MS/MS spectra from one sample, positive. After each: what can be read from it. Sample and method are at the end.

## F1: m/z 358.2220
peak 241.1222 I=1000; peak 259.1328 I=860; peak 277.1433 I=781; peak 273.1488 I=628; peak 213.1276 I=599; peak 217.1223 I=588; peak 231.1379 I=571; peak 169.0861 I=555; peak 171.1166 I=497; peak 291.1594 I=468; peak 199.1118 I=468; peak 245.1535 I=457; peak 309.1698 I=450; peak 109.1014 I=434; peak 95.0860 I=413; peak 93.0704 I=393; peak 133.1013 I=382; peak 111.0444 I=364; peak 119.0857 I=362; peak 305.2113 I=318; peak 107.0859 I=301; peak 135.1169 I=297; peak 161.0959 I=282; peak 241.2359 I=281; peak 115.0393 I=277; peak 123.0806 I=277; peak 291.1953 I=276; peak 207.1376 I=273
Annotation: Ion C18H32NO6+, likely [M+NH4]+ of C18H28O6; structure open. Estimated probability 1.00. Observed at 564 s.
Assigned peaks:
  93.0704 C7H9+
  95.0860 C7H11+
  107.0859 C8H11+
  109.1014 C8H13+
  111.0444 C6H7O2+
  115.0393 C5H7O3+
  119.0857 C9H11+
  135.1169 C10H15+
  161.0959 C11H13O+
  169.0861 C9H13O3+
  171.1166 C13H15+
  207.1376 C13H19O2+
  213.1276 C15H17O+
  231.1379 C15H19O2+
  241.1222 C16H17O2+
  245.1535 C16H21O2+
  259.1328 C16H19O3+ (loss of C2H13NO3)
  273.1488 C17H21O3+ (loss of CH11NO3)
  277.1433 C16H21O4+ (loss of C2H11NO2)
  291.1594 C17H23O4+ (loss of CH9NO2)
  309.1698 C17H25O5+ (loss of CH7NO)

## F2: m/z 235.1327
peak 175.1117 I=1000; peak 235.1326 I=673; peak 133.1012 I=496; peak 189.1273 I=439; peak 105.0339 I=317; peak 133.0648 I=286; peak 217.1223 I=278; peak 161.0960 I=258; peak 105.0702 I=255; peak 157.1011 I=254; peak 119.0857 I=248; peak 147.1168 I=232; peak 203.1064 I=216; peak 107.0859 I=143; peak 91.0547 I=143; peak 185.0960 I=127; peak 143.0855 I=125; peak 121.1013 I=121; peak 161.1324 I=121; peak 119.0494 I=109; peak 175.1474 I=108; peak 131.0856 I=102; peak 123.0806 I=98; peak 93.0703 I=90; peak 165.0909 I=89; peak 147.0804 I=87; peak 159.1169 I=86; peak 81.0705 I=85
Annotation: The ion is C14H19O3+. Estimated probability 1.00. Observed at 561 s.
Assigned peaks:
  81.0705 C6H9+
  91.0547 C7H7+
  93.0703 C7H9+
  105.0339 C7H5O+
  105.0702 C8H9+
  107.0859 C8H11+
  119.0494 C8H7O+
  119.0857 C9H11+
  131.0856 C10H11+
  133.0648 C9H9O+
  143.0855 C11H11+ (loss of C3H8O3)
  147.0804 C10H11O+ (loss of C4H8O2)
  147.1168 C11H15+ (loss of C3H4O3)
  157.1011 C12H13+ (loss of C2H6O3)
  159.1169 C12H15+ (loss of C2H4O3)
  161.0960 C11H13O+ (loss of C3H6O2)
  161.1324 C12H17+ (loss of C2H2O3)
  165.0909 C10H13O2+ (loss of C4H6O)
  175.1117 C12H15O+ (loss of C2H4O2)
  185.0960 C13H13O+ (loss of CH6O2)
  189.1273 C13H17O+ (loss of CH2O2)
  203.1064 C13H15O2+ (loss of CH4O)
  217.1223 C14H17O2+ (loss of H2O)
  235.1326 C14H19O3+ (precursor)

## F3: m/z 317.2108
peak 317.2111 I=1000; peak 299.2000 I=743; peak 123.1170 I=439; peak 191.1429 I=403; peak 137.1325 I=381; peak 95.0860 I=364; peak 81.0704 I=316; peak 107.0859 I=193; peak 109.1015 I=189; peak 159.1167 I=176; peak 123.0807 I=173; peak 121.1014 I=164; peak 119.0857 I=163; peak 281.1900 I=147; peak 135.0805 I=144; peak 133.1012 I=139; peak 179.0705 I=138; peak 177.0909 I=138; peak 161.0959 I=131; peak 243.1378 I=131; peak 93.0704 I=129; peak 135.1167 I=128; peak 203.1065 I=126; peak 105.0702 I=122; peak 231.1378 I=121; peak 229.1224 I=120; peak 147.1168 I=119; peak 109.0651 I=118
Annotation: Ion C20H29O3+, likely [M+H]+ of C20H28O3; structure open. Estimated probability 0.77. Observed at 566 s.
Structure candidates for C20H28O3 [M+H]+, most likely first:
  hydroxyretinoate, CC(C=CC1=C(C)C(O)CCC1(C)C)=CC=CC(C)=CC(=O)O, p=0.06
  CC(C=CC=C(C)C1=CC2C(C)(C)CCCC2(C)O1)=CC(=O)O, p=0.04
  not listed, p=0.90
Assigned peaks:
  81.0704 C6H9+
  93.0704 C7H9+
  95.0860 C7H11+
  105.0702 C8H9+
  107.0859 C8H11+
  109.0651 C7H9O+
  109.1015 C8H13+
  119.0857 C9H11+
  123.1170 C9H15+
  135.0805 C9H11O+
  135.1167 C10H15+
  137.1325 C10H17+
  147.1168 C11H15+
  159.1167 C12H15+
  161.0959 C11H13O+
  177.0909 C11H13O2+
  179.0705 C10H11O3+
  191.1429 C13H19O+
  203.1065 C13H15O2+
  229.1224 C15H17O2+ (loss of C5H12O)
  231.1378 C15H19O2+ (loss of C5H10O)
  243.1378 C16H19O2+ (loss of C4H10O)
  281.1900 C20H25O+ (loss of 2 H2O)
  299.2000 C20H27O2+ (loss of H2O)
  317.2111 C20H29O3+ (precursor)

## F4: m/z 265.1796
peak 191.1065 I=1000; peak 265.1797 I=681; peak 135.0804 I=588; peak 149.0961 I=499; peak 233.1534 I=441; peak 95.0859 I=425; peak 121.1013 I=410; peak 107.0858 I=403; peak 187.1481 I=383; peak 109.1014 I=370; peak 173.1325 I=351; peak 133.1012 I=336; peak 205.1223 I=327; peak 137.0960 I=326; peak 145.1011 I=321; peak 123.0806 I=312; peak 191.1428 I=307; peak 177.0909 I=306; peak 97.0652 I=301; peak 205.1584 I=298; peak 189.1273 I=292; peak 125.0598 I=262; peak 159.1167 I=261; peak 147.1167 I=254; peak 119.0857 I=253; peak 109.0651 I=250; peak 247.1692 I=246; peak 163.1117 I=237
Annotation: The ion is C16H25O3+. Estimated probability 1.00. Observed at 570 s.
Assigned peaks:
  95.0859 C7H11+
  97.0652 C6H9O+
  107.0858 C8H11+
  109.0651 C7H9O+
  109.1014 C8H13+
  119.0857 C9H11+
  125.0598 C7H9O2+
  135.0804 C9H11O+
  137.0960 C9H13O+
  145.1011 C11H13+
  147.1167 C11H15+
  149.0961 C10H13O+
  159.1167 C12H15+
  163.1117 C11H15O+
  173.1325 C13H17+ (loss of C3H8O3)
  177.0909 C11H13O2+ (loss of C5H12O)
  187.1481 C14H19+ (loss of C2H6O3)
  189.1273 C13H17O+ (loss of C3H8O2)
  191.1065 C12H15O2+ (loss of C4H10O)
  191.1428 C13H19O+ (loss of C3H6O2)
  205.1223 C13H17O2+ (loss of C3H8O)
  205.1584 C14H21O+ (loss of C2H4O2)
  233.1534 C15H21O2+ (loss of CH4O)
  247.1692 C16H23O2+ (loss of H2O)
  265.1797 C16H25O3+ (precursor)

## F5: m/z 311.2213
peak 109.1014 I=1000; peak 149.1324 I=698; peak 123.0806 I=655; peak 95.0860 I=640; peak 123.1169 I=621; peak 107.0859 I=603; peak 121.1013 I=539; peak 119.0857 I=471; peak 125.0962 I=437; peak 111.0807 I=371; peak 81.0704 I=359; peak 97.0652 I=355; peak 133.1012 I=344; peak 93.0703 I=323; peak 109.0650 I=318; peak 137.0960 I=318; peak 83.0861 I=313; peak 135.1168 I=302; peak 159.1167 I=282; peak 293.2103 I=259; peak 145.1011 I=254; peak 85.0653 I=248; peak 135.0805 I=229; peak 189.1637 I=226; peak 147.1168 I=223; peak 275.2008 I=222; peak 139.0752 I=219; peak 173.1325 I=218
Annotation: The ion is C18H31O4+. Estimated probability 1.00. Observed at 570 s.
Assigned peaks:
  81.0704 C6H9+
  83.0861 C6H11+
  85.0653 C5H9O+
  93.0703 C7H9+
  95.0860 C7H11+
  97.0652 C6H9O+
  107.0859 C8H11+
  109.0650 C7H9O+
  109.1014 C8H13+
  111.0807 C7H11O+
  119.0857 C9H11+
  123.1169 C9H15+
  125.0962 C8H13O+
  135.0805 C9H11O+
  135.1168 C10H15+
  137.0960 C9H13O+
  139.0752 C8H11O2+
  145.1011 C11H13+
  147.1168 C11H15+
  149.1324 C11H17+
  159.1167 C12H15+
  189.1637 C14H21+
  275.2008 C18H27O2+ (loss of 2 H2O)

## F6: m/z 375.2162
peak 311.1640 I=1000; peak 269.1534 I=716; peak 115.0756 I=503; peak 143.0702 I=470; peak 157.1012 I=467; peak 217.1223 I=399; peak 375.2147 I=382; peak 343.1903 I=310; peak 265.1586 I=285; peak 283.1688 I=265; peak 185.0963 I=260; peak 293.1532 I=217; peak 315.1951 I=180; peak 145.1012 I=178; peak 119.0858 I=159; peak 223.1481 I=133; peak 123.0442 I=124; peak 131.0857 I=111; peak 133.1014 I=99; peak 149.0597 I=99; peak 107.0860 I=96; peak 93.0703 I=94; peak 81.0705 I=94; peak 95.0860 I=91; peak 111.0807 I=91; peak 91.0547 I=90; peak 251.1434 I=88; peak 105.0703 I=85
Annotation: The ion is C22H31O5+. Estimated probability 0.99. Observed at 555 s.
Assigned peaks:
  81.0705 C6H9+
  91.0547 C7H7+
  93.0703 C7H9+
  95.0860 C7H11+
  105.0703 C8H9+
  107.0860 C8H11+
  111.0807 C7H11O+
  115.0756 C6H11O2+
  119.0858 C9H11+
  123.0442 C7H7O2+
  131.0857 C10H11+
  143.0702 C7H11O3+
  145.1012 C11H13+
  149.0597 C9H9O2+
  157.1012 C12H13+
  185.0963 C13H13O+
  217.1223 C14H17O2+
  223.1481 C17H19+
  265.1586 C19H21O+
  269.1534 C18H21O2+
  283.1688 C19H23O2+ (loss of C3H8O3)
  293.1532 C20H21O2+ (loss of C2H10O3)
  311.1640 C20H23O3+ (loss of C2H8O2)
  315.1951 C20H27O3+ (loss of C2H4O2)
  343.1903 C21H27O4+ (loss of CH4O)
  375.2147 C22H31O5+ (precursor)

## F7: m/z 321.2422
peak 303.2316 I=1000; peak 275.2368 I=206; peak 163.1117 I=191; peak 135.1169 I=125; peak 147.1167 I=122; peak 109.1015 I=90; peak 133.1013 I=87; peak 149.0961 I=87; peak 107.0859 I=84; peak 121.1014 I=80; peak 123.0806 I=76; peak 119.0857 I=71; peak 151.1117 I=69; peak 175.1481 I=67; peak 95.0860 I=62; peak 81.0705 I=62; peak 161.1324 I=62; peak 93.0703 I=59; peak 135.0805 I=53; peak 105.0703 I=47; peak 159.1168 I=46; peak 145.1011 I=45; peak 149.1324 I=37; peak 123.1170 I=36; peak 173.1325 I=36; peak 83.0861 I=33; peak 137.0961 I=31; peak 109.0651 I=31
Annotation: Ion C20H33O3+, likely [M+H]+ of C20H32O3; structure open. Estimated probability 0.90. Observed at 571 s.
Structure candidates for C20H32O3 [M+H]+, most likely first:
  12,15-Epoxy-13,14-dimethyloctadeca-12,14,16-trienoic acid, CC=Cc1oc(CCCCCCCCCCC(=O)O)c(C)c1C, p=0.42
  6-Oxocativic acid, CC1=CC(=O)C2C(C)(C)CCCC2(C)C1CCC(C)CC(=O)O, p=0.06
  not listed, p=0.52
Assigned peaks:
  81.0705 C6H9+
  93.0703 C7H9+
  95.0860 C7H11+
  105.0703 C8H9+
  107.0859 C8H11+
  109.1015 C8H13+
  119.0857 C9H11+
  135.0805 C9H11O+
  135.1169 C10H15+
  145.1011 C11H13+
  147.1167 C11H15+
  149.0961 C10H13O+
  151.1117 C10H15O+
  159.1168 C12H15+
  161.1324 C12H17+
  163.1117 C11H15O+
  175.1481 C13H19+
  275.2368 C19H31O+ (loss of CH2O2)
  303.2316 C20H31O2+ (loss of H2O)

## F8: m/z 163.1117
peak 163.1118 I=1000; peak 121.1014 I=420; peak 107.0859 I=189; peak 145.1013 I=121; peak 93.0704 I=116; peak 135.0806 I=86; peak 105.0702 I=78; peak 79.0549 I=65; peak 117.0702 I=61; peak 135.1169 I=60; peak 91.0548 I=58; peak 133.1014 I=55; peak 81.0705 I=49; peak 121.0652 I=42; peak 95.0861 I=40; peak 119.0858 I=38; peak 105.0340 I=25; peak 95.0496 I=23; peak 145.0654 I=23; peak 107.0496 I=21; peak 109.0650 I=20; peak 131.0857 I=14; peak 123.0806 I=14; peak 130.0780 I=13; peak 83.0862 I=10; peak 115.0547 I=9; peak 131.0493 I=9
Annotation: The ion is C11H15O+. Estimated probability 1.00. Observed at 558 s.
Assigned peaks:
  79.0549 C6H7+ (loss of C5H8O)
  81.0705 C6H9+ (loss of C5H6O)
  91.0548 C7H7+ (loss of C4H8O)
  93.0704 C7H9+ (loss of C4H6O)
  95.0496 C6H7O+ (loss of C5H8)
  95.0861 C7H11+ (loss of C4H4O)
  105.0340 C7H5O+ (loss of C4H10)
  105.0702 C8H9+ (loss of C3H6O)
  107.0496 C7H7O+ (loss of C4H8)
  107.0859 C8H11+ (loss of C3H4O)
  109.0650 C7H9O+ (loss of C4H6)
  117.0702 C9H9+ (loss of C2H6O)
  119.0858 C9H11+ (loss of C2H4O)
  121.0652 C8H9O+ (loss of C3H6)
  135.0806 C9H11O+ (loss of C2H4)
  135.1169 C10H15+ (loss of CO)
  145.1013 C11H13+ (loss of H2O)
  163.1118 C11H15O+ (precursor)

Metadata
Source given for the study: environmental samples
Acquired on: Q Exactive
Material: seawater dissolved organic matter
Method: positive mode
Extract: PPL solid-phase extraction
Data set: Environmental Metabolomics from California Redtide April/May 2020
